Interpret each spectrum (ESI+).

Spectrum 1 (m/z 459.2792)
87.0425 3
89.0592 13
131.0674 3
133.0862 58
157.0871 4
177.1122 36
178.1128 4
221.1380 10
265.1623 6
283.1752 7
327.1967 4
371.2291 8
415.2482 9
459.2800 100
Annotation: C20H42O11, [M+H]+: decaethylene glycol or an isomer (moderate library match). OCCOCCOCCOCCOCCOCCOCCOCCOCCOCCO. Eluted at 2.7 min.

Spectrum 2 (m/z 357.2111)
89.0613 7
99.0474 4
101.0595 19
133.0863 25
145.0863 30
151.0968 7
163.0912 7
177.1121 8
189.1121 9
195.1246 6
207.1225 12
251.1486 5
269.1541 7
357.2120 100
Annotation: Assigned ions: 145.0863 C7H13O3+, 133.0863 C6H13O3+. C15H33O9+; most likely C15H32O9 as [M+H]+. No structure assigned. Eluted at 2.2 min.
Possible structures for C15H32O9 [M+H]+ (probability): 1,3-bis[2-[2-(2-hydroxyethoxy)ethoxy]ethoxy]propan-2-ol, OCCOCCOCCOCC(O)COCCOCCOCCO: 8%; OCCOCCOCC(COCCOCCO)OCCOCCO: 8%; OCCOCCOCCOCCOCCOCCOCC(O)CO: 4%; other: 80%

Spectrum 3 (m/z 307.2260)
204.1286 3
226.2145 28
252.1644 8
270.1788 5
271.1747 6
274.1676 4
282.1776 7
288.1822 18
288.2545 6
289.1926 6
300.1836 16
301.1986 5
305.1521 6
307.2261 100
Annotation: No confident match or formula. Eluted at 5.4 min.

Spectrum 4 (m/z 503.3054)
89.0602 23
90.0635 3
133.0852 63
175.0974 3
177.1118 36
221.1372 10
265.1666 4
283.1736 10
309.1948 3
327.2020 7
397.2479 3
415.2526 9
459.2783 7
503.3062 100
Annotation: Assigned ions: 177.1118 C8H17O4+, 133.0852 C6H13O3+. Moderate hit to undecaethylene glycol, OCCOCCOCCOCCOCCOCCOCCOCCOCCOCCOCCO; C22H46O12 as [M+H]+. The formula is firmer than the structure. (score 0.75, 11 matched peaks). Eluted at 2.8 min.

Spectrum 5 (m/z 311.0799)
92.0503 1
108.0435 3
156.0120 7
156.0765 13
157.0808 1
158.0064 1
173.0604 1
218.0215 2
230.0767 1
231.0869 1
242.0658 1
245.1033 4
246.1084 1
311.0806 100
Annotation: [M+H]+, C12H14N4O4S, COc1cc(NS(=O)(=O)c2ccc(N)cc2)nc(OC)n1, Sulfadimethoxine [level 2] A positional isomer or stereoisomer could give the same spectrum. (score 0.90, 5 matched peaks). Eluted at 3.5 min.

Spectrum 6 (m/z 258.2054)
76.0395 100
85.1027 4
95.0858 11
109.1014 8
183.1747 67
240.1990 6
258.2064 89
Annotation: C14H27NO3, [M+H]+: N-Lauroylglycine or an isomer (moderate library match). CCCCCCCCCCCC(=O)NCC(=O)O Chain isomers are possible. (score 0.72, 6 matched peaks). Eluted at 5.5 min.

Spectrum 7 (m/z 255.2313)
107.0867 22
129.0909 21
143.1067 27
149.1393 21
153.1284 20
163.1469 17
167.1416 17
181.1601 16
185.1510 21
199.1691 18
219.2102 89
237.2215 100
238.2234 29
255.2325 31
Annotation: Assigned ions: 237.2215 C16H29O+, 219.2102 C16H27+. Composition C16H31O2+; not identified further. Likely class: Lactones. Eluted at 7.1 min.
Possible structures for C16H30O2 [M+H]+ (probability): 5-hexadecanolide, CCCCCCCCCCCC1CCCC(=O)O1: 18%; other: 82%

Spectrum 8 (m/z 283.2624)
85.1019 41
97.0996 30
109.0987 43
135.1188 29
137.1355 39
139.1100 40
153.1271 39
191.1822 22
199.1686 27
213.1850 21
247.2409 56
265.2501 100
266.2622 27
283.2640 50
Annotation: Composition C18H35O2+; not identified further. Eluted at 7.7 min.
Possible structures for C18H34O2 [M+H]+ (probability): 6-tridecyloxan-2-one, CCCCCCCCCCCCCC1CCCC(=O)O1: 7%; 5-tetradecyloxolan-2-one, CCCCCCCCCCCCCCC1CCC(=O)O1: 5%; other: 88%

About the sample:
Sample origin: Homo sapiens
Acquired on: maXis
Study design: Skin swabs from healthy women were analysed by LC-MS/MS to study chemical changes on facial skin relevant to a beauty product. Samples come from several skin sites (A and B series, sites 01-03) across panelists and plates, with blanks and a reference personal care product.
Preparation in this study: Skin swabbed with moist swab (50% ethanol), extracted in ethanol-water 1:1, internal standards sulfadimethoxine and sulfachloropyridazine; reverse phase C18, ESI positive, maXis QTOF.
Run details: material: facial skin swab; clinical group: healthy; method: C18 reverse phase, ESI positive, maXis; extract: ethanol-water 1:1
Study: Shiseido skin samples
Accession: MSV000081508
